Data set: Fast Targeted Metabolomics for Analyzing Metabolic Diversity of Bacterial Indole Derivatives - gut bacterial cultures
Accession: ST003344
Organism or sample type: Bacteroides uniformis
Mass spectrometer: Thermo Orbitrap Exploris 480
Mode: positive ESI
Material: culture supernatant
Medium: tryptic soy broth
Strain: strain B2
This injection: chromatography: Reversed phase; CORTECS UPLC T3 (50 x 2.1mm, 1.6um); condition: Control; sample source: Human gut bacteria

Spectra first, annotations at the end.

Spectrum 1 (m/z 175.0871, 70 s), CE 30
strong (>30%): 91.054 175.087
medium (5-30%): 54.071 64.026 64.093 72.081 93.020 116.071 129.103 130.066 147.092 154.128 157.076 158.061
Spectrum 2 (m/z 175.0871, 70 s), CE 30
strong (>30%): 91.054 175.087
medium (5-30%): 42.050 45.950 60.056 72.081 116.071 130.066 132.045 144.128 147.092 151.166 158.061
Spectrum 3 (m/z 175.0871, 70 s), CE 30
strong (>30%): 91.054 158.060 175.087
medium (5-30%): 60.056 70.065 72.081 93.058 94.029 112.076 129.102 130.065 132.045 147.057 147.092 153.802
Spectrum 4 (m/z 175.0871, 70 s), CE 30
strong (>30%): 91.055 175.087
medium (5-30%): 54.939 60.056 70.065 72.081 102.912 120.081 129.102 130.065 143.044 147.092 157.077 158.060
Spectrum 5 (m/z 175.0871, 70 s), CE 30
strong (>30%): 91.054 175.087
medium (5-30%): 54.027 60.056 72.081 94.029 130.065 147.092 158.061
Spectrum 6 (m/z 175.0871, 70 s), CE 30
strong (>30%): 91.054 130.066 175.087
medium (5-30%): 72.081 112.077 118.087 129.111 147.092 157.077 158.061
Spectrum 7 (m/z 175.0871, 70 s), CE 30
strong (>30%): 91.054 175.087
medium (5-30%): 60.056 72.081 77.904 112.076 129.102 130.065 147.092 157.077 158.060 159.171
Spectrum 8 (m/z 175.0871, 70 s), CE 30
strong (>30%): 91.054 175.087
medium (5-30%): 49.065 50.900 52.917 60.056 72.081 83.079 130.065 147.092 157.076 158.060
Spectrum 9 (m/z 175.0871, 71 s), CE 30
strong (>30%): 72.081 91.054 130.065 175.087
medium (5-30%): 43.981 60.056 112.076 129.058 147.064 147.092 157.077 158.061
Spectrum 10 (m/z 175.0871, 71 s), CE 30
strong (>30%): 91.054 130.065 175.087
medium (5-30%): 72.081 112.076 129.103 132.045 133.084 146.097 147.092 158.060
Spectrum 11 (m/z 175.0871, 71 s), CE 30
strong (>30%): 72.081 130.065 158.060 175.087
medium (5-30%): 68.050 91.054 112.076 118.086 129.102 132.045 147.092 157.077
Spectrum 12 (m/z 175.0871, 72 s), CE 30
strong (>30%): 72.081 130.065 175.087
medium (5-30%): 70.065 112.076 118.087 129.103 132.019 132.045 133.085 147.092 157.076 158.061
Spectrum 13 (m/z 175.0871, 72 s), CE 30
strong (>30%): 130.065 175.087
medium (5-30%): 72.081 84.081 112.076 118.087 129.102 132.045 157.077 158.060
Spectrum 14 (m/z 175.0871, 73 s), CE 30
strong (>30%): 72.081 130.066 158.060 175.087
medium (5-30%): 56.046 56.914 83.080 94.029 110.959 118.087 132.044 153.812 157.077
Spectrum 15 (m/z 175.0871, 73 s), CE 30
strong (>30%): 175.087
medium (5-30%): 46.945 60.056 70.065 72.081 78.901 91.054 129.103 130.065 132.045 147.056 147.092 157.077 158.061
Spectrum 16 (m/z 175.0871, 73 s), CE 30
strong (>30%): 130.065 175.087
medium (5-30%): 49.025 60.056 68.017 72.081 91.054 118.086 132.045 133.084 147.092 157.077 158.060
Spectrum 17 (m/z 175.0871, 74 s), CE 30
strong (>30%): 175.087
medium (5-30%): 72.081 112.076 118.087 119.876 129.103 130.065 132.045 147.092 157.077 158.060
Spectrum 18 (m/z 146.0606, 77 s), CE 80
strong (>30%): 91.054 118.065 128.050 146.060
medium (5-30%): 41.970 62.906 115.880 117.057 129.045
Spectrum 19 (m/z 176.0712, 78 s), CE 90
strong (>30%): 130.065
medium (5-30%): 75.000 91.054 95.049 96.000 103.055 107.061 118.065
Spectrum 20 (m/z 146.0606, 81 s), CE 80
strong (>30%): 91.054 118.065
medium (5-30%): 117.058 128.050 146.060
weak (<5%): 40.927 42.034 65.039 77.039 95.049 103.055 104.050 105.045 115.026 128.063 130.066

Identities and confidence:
1 (175.0871): Composition C10H11N2O+; not identified further. Confidence 0.96.
2 (175.0871): Composition C10H11N2O+; not identified further.
3 (175.0871): Ion formula probably C10H11N2O+. Confidence 0.59.
4 (175.0871): Composition C10H11N2O+; not identified further. Confidence 0.96.
5 (175.0871): Ion formula probably C10H11N2O+.
6 (175.0871): Ion formula probably C10H11N2O+.
7 (175.0871): Ion formula probably C10H11N2O+. Confidence 0.59.
8 (175.0871): Composition C10H11N2O+; not identified further.
9 (175.0871): Ion formula probably C10H11N2O+. Confidence 0.59.
10 (175.0871): Ion formula probably C10H11N2O+. Confidence 0.59.
11 (175.0871): Ion formula probably C10H11N2O+. Confidence 0.59.
12 (175.0871): Ion formula probably C10H11N2O+.
13 (175.0871): Ion formula probably C10H11N2O+.
14 (175.0871): Composition C10H11N2O+; not identified further.
Chance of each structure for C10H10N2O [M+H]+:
indole-3-acetamide, NC(=O)Cc1c[nH]c2ccccc12 (0.23)
N-(1H-indol-3-ylmethyl)formamide, O=CNCc1c[nH]c2ccccc12 (0.04)
not listed (0.73)
15 (175.0871): Ion formula probably C10H11N2O+.
16 (175.0871): Composition C10H11N2O+; not identified further.
Chance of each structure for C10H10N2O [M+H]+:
indole-3-acetamide, NC(=O)Cc1c[nH]c2ccccc12 (0.25)
N-(1H-indol-3-ylmethyl)formamide, O=CNCc1c[nH]c2ccccc12 (0.04)
not listed (0.71)
17 (175.0871): Ion formula probably C10H11N2O+.
18 (146.0606): Composition C9H8NO+; not identified further. May be an in-source fragment. Confidence 1.00.
19 (176.0712): Ion C10H10NO2+, likely [M+H]+ of C10H9NO2; structure open. Confidence 0.93.
Chance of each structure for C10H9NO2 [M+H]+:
Indole-3-acetic acid, O=C(O)Cc1c[nH]c2ccccc12 (0.22)
3,4-dihydroisoquinoline-1-carboxylic acid, O=C(O)C1=NCCc2ccccc21 (0.04)
not listed (0.74)
20 (146.0606): Composition C9H8NO+; not identified further.
